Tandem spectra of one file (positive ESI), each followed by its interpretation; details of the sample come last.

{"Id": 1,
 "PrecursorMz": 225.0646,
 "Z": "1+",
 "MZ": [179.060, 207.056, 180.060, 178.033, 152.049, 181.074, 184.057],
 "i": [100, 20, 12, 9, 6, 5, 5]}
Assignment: Fragment formulas: 207.056 C13H7N2O+, 181.074 C12H9N2+, 179.060 C12H7N2+, 152.049 C11H6N+. Best structure, with high confidence: phenazine-1-carboxylic acid, O=C(O)c1cccc2nc3ccccc3nc12 (C13H8N2O2, [M+H]+). Likely class: Diazanaphthalenes. Eluted at 192 s.
Possible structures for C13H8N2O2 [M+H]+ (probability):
  phenazine-1-carboxylic acid, O=C(O)c1cccc2nc3ccccc3nc12 (94%)
  none of these (6%)

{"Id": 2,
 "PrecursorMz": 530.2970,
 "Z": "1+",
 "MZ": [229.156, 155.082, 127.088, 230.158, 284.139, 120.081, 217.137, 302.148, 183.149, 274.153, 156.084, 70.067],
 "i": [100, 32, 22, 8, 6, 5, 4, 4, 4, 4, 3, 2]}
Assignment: Fragment formulas: 155.082 C7H11N2O2+, 127.088 C6H11N2O+. Likely formula C27H39N5O6 ([M+H]+, ion C27H40N5O6+). Likely class: Polypeptides. Eluted at 175 s.
Possible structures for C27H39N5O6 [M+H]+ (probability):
  CCC(C)C(NC(=O)C1CCCN1C(=O)C(Cc1ccccc1)NC(=O)C1CCCN1C(=O)CN)C(=O)O (49%)
  CC(C)CC(NC(=O)C1CCCN1C(=O)C(Cc1ccccc1)NC(=O)C1CCCN1C(=O)CN)C(=O)O (21%)
  none of these (30%)

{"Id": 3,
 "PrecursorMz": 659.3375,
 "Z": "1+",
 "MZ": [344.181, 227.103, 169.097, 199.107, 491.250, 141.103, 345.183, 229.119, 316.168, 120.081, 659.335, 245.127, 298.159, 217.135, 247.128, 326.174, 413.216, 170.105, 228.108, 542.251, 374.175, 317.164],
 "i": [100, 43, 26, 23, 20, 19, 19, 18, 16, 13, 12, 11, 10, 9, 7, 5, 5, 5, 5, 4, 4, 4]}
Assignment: Likely formula C32H46N6O9 ([M+H]+, ion C32H47N6O9+). Likely class: Carboxylic acids and derivatives. Eluted at 164 s.
Possible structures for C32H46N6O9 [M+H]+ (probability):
  CC(N)C(=O)N1CCCC1C(=O)NC(Cc1ccccc1)C(=O)N1CCCC1C(=O)NC(CCC(=O)O)C(=O)NC(C(=O)O)C(C)C (in silico) (22%)
  none of these (78%)

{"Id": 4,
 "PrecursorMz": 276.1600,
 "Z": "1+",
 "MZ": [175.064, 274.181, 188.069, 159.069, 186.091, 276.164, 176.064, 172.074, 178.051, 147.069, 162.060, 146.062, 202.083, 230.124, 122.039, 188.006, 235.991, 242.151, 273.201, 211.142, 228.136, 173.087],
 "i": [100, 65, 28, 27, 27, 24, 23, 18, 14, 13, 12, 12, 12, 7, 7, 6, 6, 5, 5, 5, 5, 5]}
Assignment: The ion is C16H22NO3+. Likely class: Quinolines and derivatives. Eluted at 247 s.
Possible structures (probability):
  1-hydroxy-2-(7-hydroxyheptyl)quinolin-1-ium-4-ol, OCCCCCCCc1cc(O)c2ccccc2[n+]1O as [M+H]+ (30%)
  2-heptyl-1,3-dihydroxyquinolin-4-one, CCCCCCCc1c(O)c(=O)c2ccccc2n1O as [M+H]+ (12%)
  3-hydroxy-2-(7-hydroxyheptyl)-1H-quinolin-4-one, OCCCCCCCc1nc2ccccc2c(O)c1O as [M+H]+ (in silico) (6%)
  none of these (52%)

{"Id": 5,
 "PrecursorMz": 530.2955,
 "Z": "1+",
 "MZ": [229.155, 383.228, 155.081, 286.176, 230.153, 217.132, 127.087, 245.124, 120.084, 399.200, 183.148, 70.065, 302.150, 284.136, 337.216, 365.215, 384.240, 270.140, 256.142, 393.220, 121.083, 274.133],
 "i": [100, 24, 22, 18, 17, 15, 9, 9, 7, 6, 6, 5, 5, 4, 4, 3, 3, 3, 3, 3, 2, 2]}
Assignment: Likely formula C27H39N5O6 ([M+H]+, ion C27H40N5O6+). Likely class: Polypeptides. Eluted at 168 s.
Possible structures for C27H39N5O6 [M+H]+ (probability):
  CCC(C)C(NC(=O)C1CCCN1C(=O)CNC(=O)C1CCCN1C(=O)C(N)Cc1ccccc1)C(=O)O (38%)
  CC(C)CC(NC(=O)C1CCCN1C(=O)CNC(=O)C1CCCN1C(=O)C(N)Cc1ccccc1)C(=O)O (in silico) (12%)
  none of these (50%)

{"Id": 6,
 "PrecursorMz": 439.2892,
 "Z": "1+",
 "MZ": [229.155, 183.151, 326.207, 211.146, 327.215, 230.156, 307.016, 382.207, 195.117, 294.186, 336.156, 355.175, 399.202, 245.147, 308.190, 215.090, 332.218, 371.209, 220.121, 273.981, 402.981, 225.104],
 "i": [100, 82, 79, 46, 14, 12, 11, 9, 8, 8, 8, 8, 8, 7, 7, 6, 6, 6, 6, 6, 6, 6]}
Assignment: Main product ions: 326.207 C16H28N3O4+, 229.155 C11H21N2O3+, 195.117 C15H15+, 183.151 C10H19N2O+. Likely formula C22H38N4O5 ([M+H]+, ion C22H39N4O5+). Likely class: Polypeptides. Eluted at 173 s.
Possible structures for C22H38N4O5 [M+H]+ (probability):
  CC(C)CC(N)C(=O)N1CCCC1C(=O)N1CCCC1C(=O)NC(CC(C)C)C(=O)O (9%)
  CCC(C)C(N)C(=O)N1CCCC1C(=O)N1CCCC1C(=O)NC(CC(C)C)C(=O)O (in silico) (7%)
  CCC(C)C(NC(=O)C1CCCN1C(=O)C1CCCN1C(=O)C(N)CC(C)C)C(=O)O (in silico) (4%)
  CCC(C)C(N)C(=O)N1CCCC1C(=O)N1CCCC1C(=O)NC(C(=O)O)C(C)CC (in silico) (4%)
  none of these (76%)

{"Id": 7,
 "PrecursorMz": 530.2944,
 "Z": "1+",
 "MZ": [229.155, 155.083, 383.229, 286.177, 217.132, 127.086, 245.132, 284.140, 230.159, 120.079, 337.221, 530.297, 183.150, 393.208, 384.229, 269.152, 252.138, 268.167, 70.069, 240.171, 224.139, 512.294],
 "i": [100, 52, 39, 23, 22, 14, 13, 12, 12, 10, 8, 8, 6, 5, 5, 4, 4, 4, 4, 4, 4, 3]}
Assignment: Fragment formulas: 245.132 C19H17+, 229.155 C11H21N2O3+, 183.150 C10H19N2O+, 155.083 C7H11N2O2+, 127.086 C6H11N2O+, 120.079 C8H10N+. Likely formula C27H39N5O6 ([M+H]+, ion C27H40N5O6+). Likely class: Polypeptides. Eluted at 164 s.
Possible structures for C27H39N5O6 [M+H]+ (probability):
  CCC(C)C(NC(=O)C1CCCN1C(=O)CNC(=O)C1CCCN1C(=O)C(N)Cc1ccccc1)C(=O)O (30%)
  CC(C)CC(NC(=O)C1CCCN1C(=O)CNC(=O)C1CCCN1C(=O)C(N)Cc1ccccc1)C(=O)O (in silico) (7%)
  none of these (63%)

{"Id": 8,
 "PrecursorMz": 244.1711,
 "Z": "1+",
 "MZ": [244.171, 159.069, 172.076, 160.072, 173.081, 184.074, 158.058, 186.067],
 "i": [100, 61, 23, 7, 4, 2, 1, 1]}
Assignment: Best structure, with high confidence: HHQ, CCCCCCCc1cc(=O)c2ccccc2[nH]1 (C16H21NO, [M+H]+). Likely class: Quinolines and derivatives. Eluted at 240 s.
Possible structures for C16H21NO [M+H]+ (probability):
  HHQ, CCCCCCCc1cc(=O)c2ccccc2[nH]1 (100%)
  none of these (0%)

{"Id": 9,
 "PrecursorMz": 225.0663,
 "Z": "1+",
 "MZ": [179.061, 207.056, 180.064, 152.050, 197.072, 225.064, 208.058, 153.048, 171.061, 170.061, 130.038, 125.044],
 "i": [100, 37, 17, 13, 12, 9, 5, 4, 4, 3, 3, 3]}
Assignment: Fragment formulas: 207.056 C13H7N2O+, 179.061 C12H7N2+. Best structure, with high confidence: phenazine-1-carboxylic acid, O=C(O)c1cccc2nc3ccccc3nc12 (C13H8N2O2, [M+H]+). Likely class: Diazanaphthalenes. Eluted at 207 s.
Possible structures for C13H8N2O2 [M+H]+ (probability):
  phenazine-1-carboxylic acid, O=C(O)c1cccc2nc3ccccc3nc12 (94%)
  none of these (6%)

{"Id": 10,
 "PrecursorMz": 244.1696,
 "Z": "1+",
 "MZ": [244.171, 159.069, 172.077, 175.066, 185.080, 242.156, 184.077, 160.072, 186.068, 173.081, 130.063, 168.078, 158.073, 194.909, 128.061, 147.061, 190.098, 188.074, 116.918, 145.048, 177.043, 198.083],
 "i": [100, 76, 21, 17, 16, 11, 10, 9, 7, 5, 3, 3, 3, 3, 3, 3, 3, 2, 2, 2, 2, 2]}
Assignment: Best structure, with high confidence: HHQ, CCCCCCCc1cc(=O)c2ccccc2[nH]1 (C16H21NO, [M+H]+). Likely class: Quinolines and derivatives. Eluted at 230 s.
Possible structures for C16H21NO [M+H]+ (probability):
  HHQ, CCCCCCCc1cc(=O)c2ccccc2[nH]1 (93%)
  none of these (7%)

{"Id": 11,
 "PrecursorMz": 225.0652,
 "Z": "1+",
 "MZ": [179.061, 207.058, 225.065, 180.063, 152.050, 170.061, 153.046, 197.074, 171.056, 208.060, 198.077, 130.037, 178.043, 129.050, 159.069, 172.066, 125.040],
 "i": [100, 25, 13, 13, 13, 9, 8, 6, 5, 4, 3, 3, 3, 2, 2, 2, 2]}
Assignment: Main product ions: 179.061 C12H7N2+, 171.056 C10H7N2O+, 170.061 C11H8NO+, 152.050 C11H6N+. Best structure, with high confidence: phenazine-1-carboxylic acid, O=C(O)c1cccc2nc3ccccc3nc12 (C13H8N2O2, [M+H]+). Likely class: Diazanaphthalenes. Eluted at 202 s.
Possible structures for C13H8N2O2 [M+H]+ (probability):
  phenazine-1-carboxylic acid, O=C(O)c1cccc2nc3ccccc3nc12 (96%)
  none of these (4%)

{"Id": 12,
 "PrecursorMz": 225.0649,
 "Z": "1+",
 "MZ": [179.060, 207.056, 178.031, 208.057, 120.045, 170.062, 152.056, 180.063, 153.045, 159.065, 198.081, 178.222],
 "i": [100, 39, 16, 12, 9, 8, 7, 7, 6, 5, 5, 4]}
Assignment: Best structure, with high confidence: phenazine-1-carboxylic acid, O=C(O)c1cccc2nc3ccccc3nc12 (C13H8N2O2, [M+H]+). Likely class: Diazanaphthalenes. Eluted at 198 s.
Possible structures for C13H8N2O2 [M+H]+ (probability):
  phenazine-1-carboxylic acid, O=C(O)c1cccc2nc3ccccc3nc12 (93%)
  none of these (7%)

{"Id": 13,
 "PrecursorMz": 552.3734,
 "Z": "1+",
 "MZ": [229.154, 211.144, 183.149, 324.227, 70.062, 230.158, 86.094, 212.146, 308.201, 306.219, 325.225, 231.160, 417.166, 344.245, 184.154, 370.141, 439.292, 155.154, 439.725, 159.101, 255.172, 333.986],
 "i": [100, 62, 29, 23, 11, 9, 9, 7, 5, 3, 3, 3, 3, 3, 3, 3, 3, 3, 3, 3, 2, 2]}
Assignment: Peaks explained: 229.154 C11H21N2O3+, 211.144 C11H19N2O2+. Likely formula C28H49N5O6 ([M+H]+, ion C28H50N5O6+). Eluted at 188 s.
Possible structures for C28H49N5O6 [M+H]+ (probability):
  CC(C)CC(N)C(=O)N1CCCC1C(=O)NC(CC(C)C)C(=O)N1CCCC1C(=O)NC(CC(C)C)C(=O)O (33%)
  CCC(C)C(N)C(=O)N1CCCC1C(=O)NC(C(=O)N1CCCC1C(=O)NC(C(=O)O)C(C)CC)C(C)CC (in silico) (10%)
  none of these (57%)

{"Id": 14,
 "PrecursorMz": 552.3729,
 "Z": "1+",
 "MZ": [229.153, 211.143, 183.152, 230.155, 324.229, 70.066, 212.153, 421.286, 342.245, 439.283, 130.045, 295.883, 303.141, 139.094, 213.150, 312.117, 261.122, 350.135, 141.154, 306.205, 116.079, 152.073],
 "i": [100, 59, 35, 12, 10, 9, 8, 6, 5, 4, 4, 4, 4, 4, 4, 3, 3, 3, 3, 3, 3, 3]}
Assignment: Fragments: 324.229 C17H30N3O3+, 229.153 C11H21N2O3+, 211.143 C11H19N2O2+. Likely formula C28H49N5O6 ([M+H]+, ion C28H50N5O6+). Eluted at 190 s.
Possible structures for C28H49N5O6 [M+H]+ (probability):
  CC(C)CC(N)C(=O)N1CCCC1C(=O)NC(CC(C)C)C(=O)N1CCCC1C(=O)NC(CC(C)C)C(=O)O (17%)
  CCC(C)C(N)C(=O)N1CCCC1C(=O)NC(C(=O)N1CCCC1C(=O)NC(C(=O)O)C(C)CC)C(C)CC (in silico) (16%)
  none of these (67%)

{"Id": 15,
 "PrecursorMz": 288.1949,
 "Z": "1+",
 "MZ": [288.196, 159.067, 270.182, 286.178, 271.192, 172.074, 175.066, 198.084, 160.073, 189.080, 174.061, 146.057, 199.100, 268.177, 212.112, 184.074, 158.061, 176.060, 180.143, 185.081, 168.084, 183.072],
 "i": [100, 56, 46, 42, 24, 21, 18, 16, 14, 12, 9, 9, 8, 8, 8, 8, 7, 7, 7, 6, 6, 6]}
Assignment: The ion is C18H26NO2+. Likely class: Quinolines and derivatives. Eluted at 219 s.

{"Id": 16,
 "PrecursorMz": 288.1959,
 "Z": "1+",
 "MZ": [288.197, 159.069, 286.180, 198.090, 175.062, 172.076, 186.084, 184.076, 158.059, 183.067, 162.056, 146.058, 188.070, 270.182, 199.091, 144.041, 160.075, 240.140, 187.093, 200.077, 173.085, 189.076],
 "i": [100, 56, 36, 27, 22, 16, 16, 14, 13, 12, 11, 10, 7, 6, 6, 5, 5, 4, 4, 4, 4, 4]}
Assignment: The ion is C18H26NO2+. Likely class: Quinolines and derivatives. Eluted at 251 s.

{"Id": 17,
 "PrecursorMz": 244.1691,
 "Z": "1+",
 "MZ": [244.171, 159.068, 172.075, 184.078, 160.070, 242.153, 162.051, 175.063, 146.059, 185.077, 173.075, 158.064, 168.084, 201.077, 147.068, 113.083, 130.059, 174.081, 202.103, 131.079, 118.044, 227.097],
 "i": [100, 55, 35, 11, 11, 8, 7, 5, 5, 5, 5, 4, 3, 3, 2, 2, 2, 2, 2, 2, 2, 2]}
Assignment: Best structure, with high confidence: HHQ, CCCCCCCc1cc(=O)c2ccccc2[nH]1 (C16H21NO, [M+H]+). Likely class: Quinolines and derivatives. Eluted at 225 s.
Possible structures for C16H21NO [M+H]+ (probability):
  HHQ, CCCCCCCc1cc(=O)c2ccccc2[nH]1 (90%)
  none of these (10%)

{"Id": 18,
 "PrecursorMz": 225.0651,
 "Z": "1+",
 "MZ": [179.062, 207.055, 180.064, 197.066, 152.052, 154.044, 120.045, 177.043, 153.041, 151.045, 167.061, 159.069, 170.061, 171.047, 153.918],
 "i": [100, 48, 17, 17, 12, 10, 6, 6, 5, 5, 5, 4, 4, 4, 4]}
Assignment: Assigned ions: 207.055 C13H7N2O+, 179.062 C12H7N2+, 167.061 C11H7N2+, 120.045 C7H6NO+. Best structure, with high confidence: phenazine-1-carboxylic acid, O=C(O)c1cccc2nc3ccccc3nc12 (C13H8N2O2, [M+H]+). Likely class: Diazanaphthalenes. Eluted at 200 s.
Possible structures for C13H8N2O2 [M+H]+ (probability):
  phenazine-1-carboxylic acid, O=C(O)c1cccc2nc3ccccc3nc12 (93%)
  none of these (7%)

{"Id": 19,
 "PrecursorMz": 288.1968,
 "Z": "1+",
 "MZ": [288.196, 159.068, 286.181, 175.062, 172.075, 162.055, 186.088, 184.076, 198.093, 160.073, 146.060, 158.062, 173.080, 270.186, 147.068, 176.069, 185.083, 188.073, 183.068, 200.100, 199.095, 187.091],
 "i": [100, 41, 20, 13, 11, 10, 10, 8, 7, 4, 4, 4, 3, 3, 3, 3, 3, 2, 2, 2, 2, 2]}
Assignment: Fragments: 172.075 C11H10NO+, 162.055 C9H8NO2+. The ion is C18H26NO2+. Likely class: Quinolines and derivatives. Eluted at 267 s.

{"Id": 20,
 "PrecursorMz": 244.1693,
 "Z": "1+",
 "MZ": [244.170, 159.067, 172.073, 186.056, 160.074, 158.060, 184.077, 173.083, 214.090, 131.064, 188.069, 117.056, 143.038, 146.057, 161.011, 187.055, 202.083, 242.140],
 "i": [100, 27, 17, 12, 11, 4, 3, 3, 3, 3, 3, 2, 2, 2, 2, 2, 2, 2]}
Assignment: Peaks explained: 160.074 C10H10NO+, 158.060 C10H8NO+. Best structure, with high confidence: HHQ, CCCCCCCc1cc(=O)c2ccccc2[nH]1 (C16H21NO, [M+H]+). Likely class: Quinolines and derivatives. Eluted at 242 s.
Possible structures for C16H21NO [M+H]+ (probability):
  HHQ, CCCCCCCc1cc(=O)c2ccccc2[nH]1 (93%)
  none of these (7%)

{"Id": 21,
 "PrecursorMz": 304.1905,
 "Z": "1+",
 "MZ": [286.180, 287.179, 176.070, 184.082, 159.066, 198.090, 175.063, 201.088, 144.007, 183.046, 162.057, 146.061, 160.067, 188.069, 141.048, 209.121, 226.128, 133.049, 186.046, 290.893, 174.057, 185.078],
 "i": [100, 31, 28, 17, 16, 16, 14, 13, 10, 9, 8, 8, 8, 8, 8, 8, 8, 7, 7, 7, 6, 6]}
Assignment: The ion is C18H26NO3+. Likely class: Quinolines and derivatives. Eluted at 228 s.

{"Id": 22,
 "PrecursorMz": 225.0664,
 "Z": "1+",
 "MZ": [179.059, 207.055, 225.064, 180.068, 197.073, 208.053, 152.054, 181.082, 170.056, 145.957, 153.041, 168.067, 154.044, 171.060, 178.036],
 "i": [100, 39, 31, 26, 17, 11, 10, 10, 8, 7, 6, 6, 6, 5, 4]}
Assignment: Best structure, with high confidence: phenazine-1-carboxylic acid, O=C(O)c1cccc2nc3ccccc3nc12 (C13H8N2O2, [M+H]+). Likely class: Diazanaphthalenes. Eluted at 182 s.
Possible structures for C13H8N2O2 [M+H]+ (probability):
  phenazine-1-carboxylic acid, O=C(O)c1cccc2nc3ccccc3nc12 (93%)
  none of these (7%)

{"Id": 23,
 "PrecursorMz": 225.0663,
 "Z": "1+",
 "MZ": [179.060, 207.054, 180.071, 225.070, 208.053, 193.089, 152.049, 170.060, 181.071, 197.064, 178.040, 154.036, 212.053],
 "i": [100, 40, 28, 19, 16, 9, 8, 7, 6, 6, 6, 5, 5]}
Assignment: Best structure, with high confidence: phenazine-1-carboxylic acid, O=C(O)c1cccc2nc3ccccc3nc12 (C13H8N2O2, [M+H]+). Likely class: Diazanaphthalenes. Eluted at 190 s.
Possible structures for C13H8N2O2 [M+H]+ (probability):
  phenazine-1-carboxylic acid, O=C(O)c1cccc2nc3ccccc3nc12 (95%)
  none of these (5%)

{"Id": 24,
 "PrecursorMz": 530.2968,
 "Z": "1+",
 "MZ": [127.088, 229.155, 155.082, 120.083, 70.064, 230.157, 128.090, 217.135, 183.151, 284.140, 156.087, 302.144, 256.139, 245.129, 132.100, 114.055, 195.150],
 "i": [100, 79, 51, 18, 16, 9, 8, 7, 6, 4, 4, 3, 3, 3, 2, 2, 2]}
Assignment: Likely formula C27H39N5O6 ([M+H]+, ion C27H40N5O6+). Likely class: Polypeptides. Eluted at 179 s.
Possible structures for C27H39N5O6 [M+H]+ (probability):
  CCC(C)C(NC(=O)C1CCCN1C(=O)C(Cc1ccccc1)NC(=O)C1CCCN1C(=O)CN)C(=O)O (49%)
  CC(C)CC(NC(=O)C1CCCN1C(=O)C(Cc1ccccc1)NC(=O)C1CCCN1C(=O)CN)C(=O)O (21%)
  none of these (30%)

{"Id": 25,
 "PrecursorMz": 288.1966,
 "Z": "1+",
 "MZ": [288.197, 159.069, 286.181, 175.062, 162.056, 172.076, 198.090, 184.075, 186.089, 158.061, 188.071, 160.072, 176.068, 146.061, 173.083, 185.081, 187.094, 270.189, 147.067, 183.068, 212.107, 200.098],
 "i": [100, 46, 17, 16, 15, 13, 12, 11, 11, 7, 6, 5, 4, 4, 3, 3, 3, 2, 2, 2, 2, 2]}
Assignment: Fragment formulas: 172.076 C11H10NO+, 162.056 C9H8NO2+. The ion is C18H26NO2+. Likely class: Quinolines and derivatives. Eluted at 269 s.

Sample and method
Species: Pseudomonas aeruginosa
Instrument: microTOF LC
Strain: PA14
Extract: ethyl acetate/methanol
Genotype: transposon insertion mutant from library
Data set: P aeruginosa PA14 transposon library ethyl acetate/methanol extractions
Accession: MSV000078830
